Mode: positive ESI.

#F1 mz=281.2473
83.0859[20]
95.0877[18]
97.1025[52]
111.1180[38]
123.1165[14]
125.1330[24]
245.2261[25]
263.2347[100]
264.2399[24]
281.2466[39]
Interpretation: Ion formula C18H33O2+; adduct and structure open. Likely class: Fatty Acyls. Elutes at 7.1 min.
Peak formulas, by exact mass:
  83.0859 C6H11+
  123.1165 C9H15+
  125.1330 C9H17+
  245.2261 C18H29+ (loss of 2 H2O)
  263.2347 C18H31O+ (loss of H2O)
  281.2466 precursor

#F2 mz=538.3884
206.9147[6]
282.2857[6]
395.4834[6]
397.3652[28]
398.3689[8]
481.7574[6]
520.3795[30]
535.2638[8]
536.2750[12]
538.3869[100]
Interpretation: lysophosphatidylethanolamine; LPE 22:0; C27H56NO7P; [M+H]+. The spectrum gives chain length, not branching or attachment site. Elutes at 7.6 min.
Peak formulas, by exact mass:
  397.3652 C25H49O3+
  538.3869 precursor

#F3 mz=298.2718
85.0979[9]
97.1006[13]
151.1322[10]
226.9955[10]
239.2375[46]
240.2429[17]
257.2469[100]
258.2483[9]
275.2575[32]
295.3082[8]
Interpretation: Ion formula C18H36NO2+; adduct and structure open. Elutes at 7.7 min.
Peak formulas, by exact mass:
  97.1006 C7H13+
  239.2375 C16H31O+ (loss of C2H5NO)
  257.2469 C16H33O2+ (loss of C2H3N)

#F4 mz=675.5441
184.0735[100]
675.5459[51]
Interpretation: Lipid: SM 32:1;O2 (C37H75N2O6P, [M+H]+). Elutes at 9.1 min.
Peak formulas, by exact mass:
  184.0735 C5H15NO4P+
  675.5459 precursor

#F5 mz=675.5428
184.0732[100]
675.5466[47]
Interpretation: Fragments are those of a sphingomyelin. Mass fits SM 32:1;O2, C37H75N2O6P, as [M+H]+. Elutes at 9.1 min.
Peak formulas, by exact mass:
  184.0732 C5H15NO4P+
  675.5466 precursor

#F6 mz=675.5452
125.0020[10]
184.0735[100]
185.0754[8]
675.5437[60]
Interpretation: sphingomyelin; SM 32:1;O2; C37H75N2O6P; [M+H]+. Elutes at 9.1 min.
Peak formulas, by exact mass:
  184.0735 C5H15NO4P+
  675.5437 precursor

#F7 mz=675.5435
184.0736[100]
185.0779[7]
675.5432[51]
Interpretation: [M+H]+ of SM 32:1;O2, C37H75N2O6P (rule-based lipid annotation). Elutes at 9.1 min.
Peak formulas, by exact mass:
  184.0736 C5H15NO4P+
  675.5432 precursor

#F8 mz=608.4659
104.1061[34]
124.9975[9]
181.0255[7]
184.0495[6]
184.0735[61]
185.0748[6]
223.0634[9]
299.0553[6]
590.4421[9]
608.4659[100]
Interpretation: LPC 24:0, C32H66NO7P, [M+H]+; lysophosphatidylcholine by its class-specific fragments. Elutes at 9.3 min.
Peak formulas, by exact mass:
  104.1061 C5H14NO+
  181.0255 C5H10O5P+
  184.0735 C5H15NO4P+
  608.4659 precursor

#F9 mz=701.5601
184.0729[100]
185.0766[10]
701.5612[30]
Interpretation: sphingomyelin; SM 34:2;O2; C39H77N2O6P; [M+H]+. Only the total of carbons and double bonds is known. Elutes at 9.9 min.
Peak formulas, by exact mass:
  184.0729 C5H15NO4P+
  701.5612 precursor

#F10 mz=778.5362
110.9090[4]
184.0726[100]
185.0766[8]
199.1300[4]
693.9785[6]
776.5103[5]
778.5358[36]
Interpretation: Lipid: PC 36:6 (C44H76NO8P, [M+H]+). Only the total of carbons and double bonds is known. Elutes at 9.9 min.
Peak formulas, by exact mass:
  184.0726 C5H15NO4P+
  778.5358 precursor

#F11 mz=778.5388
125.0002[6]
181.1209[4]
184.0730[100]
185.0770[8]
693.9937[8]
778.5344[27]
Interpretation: PC 36:6, C44H76NO8P, [M+H]+; phosphatidylcholine by its class-specific fragments. Only the total of carbons and double bonds is known. Elutes at 10.0 min.
Peak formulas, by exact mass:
  125.0002 C2H6O4P+
  181.1209 C11H17O2+
  184.0730 C5H15NO4P+
  778.5344 precursor

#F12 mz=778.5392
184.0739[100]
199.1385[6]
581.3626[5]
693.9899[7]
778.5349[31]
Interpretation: phosphatidylcholine; PC 36:6; C44H76NO8P; [M+H]+. Elutes at 10.0 min.
Peak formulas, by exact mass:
  184.0739 C12H10NO+
  778.5349 precursor

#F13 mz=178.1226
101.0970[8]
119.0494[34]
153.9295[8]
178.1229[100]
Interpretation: Ion formula C11H16NO+; adduct and structure open. Elutes at 10.0 min.
Peak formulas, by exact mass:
  119.0494 C8H7O+ (loss of C3H9N)
  178.1229 precursor

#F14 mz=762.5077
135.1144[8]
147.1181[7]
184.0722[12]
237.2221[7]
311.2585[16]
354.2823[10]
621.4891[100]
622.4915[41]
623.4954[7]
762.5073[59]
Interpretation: Ion formula C43H73NO8P+; adduct and structure open. Elutes at 10.1 min.
Peak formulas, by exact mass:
  184.0722 C5H15NO4P+
  311.2585 C19H35O3+
  621.4891 C41H65O4+
  762.5073 precursor

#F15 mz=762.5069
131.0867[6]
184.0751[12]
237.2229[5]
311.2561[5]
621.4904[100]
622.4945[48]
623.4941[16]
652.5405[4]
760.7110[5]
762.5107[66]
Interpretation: Precursor ion composition C43H73NO8P+; no structure assigned. Elutes at 10.1 min.
Peak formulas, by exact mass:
  184.0751 C12H10NO+
  311.2561 C19H35O3+
  762.5107 precursor

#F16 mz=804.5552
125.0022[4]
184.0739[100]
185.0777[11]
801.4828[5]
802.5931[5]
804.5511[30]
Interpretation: [M+H]+ of PC 38:7, C46H78NO8P (rule-based lipid annotation). Elutes at 10.2 min.
Peak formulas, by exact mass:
  184.0739 C12H10NO+
  804.5511 precursor

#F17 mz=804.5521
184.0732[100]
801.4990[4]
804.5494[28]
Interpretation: PC 38:7, C46H78NO8P, [M+H]+; phosphatidylcholine by its class-specific fragments. Elutes at 10.2 min.
Peak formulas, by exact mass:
  184.0732 C5H15NO4P+
  804.5494 precursor

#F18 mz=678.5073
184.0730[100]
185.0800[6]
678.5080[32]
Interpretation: [M+H]+ of PC 28:0, C36H72NO8P (rule-based lipid annotation). Elutes at 10.3 min.
Peak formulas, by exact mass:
  184.0730 C5H15NO4P+
  185.0800 C9H13O4+
  678.5080 precursor

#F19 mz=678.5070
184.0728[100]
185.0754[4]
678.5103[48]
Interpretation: phosphatidylcholine; PC 28:0; C36H72NO8P; [M+H]+. Elutes at 10.3 min.
Peak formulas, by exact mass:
  184.0728 C5H15NO4P+

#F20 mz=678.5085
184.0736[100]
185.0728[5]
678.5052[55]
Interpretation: phosphatidylcholine; PC 28:0; C36H72NO8P; [M+H]+. Elutes at 10.3 min.
Peak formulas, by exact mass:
  184.0736 C5H15NO4P+
  678.5052 precursor

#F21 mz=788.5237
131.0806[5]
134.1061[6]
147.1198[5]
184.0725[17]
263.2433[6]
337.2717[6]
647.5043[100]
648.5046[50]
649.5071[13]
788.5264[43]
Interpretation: Ion formula C45H75NO8P+; adduct and structure open. Elutes at 10.4 min.
Peak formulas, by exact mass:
  184.0725 C5H15NO4P+
  337.2717 C21H37O3+
  647.5043 C43H67O4+
  788.5264 precursor

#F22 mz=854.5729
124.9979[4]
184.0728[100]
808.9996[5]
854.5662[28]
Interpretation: [M+H]+ of PC 42:10, C50H80NO8P (rule-based lipid annotation). Only the total of carbons and double bonds is known. Elutes at 10.4 min.
Peak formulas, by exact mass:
  184.0728 C5H15NO4P+
  854.5662 precursor

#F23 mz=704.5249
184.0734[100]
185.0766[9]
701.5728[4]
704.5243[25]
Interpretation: Lipid: PC 30:1 (C38H74NO8P, [M+H]+). Elutes at 10.4 min.
Peak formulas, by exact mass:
  184.0734 C5H15NO4P+
  704.5243 precursor

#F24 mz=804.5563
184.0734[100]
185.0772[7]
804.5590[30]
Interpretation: Fragments are those of a phosphatidylcholine. Mass fits PC 38:7, C46H78NO8P, as [M+H]+. Only the total of carbons and double bonds is known. Elutes at 10.5 min.
Peak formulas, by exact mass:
  184.0734 C5H15NO4P+
  804.5590 precursor

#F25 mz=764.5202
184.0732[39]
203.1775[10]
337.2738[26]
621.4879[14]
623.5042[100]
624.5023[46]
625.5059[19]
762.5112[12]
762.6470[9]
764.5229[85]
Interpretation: Ion formula C43H75NO8P+; adduct and structure open. Likely class: Glycerophospholipids. Elutes at 10.6 min.
Peak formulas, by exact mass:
  184.0732 C5H15NO4P+
  203.1775 C15H23+
  337.2738 C21H37O3+
  621.4879 C41H65O4+
  623.5042 C41H67O4+
  764.5229 precursor

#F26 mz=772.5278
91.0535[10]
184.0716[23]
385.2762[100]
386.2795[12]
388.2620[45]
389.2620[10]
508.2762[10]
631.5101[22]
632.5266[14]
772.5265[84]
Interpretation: Ion formula C45H75NO7P+; adduct and structure open. Likely class: Glycerophospholipids. Elutes at 10.7 min.
Peak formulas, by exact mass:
  91.0535 C7H7+
  184.0716 C5H15NO4P+
  385.2762 C28H35N+•
  631.5101 C43H67O3+
  772.5265 precursor

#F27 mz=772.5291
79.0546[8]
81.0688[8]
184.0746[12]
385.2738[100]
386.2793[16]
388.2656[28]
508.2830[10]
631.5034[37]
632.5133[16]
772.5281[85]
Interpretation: Ion formula C45H75NO7P+; adduct and structure open. Elutes at 10.7 min.
Peak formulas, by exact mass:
  79.0546 C6H7+
  81.0688 C6H9+
  184.0746 C12H10NO+
  385.2738 C25H37O3+
  508.2830 C27H43NO6P+
  632.5133 C39H71NO3P+
  772.5281 precursor

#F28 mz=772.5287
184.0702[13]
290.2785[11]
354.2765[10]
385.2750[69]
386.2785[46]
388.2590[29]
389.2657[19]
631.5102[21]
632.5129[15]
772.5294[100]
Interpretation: Ion formula C45H75NO7P+; adduct and structure open. Elutes at 10.7 min.
Peak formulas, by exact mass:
  386.2785 C21H41NO3P+
  388.2590 C20H39NO4P+
  389.2657 C24H37O4+
  631.5102 C43H67O3+
  632.5129 C39H71NO3P+
  772.5294 precursor

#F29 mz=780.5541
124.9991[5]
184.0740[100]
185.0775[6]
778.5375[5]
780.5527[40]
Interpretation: [M+H]+ of PC 36:5, C44H78NO8P (rule-based lipid annotation). Sum composition; the individual chains are not resolved. Elutes at 10.7 min.
Peak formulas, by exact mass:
  124.9991 C2H6O4P+
  184.0740 C12H10NO+
  780.5527 precursor

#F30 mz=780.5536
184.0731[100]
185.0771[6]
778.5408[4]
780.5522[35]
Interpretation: phosphatidylcholine; PC 36:5; C44H78NO8P; [M+H]+. Sum composition; the individual chains are not resolved. Elutes at 10.7 min.
Peak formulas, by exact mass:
  184.0731 C5H15NO4P+
  780.5522 precursor

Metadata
Organism: Mus musculus
MS platform: Bruker impact HD (Q-TOF)
Sample: time: embryonic day 15.5
Dataset: Maternal and fetal metabolites during MIA (mosue) E15.5
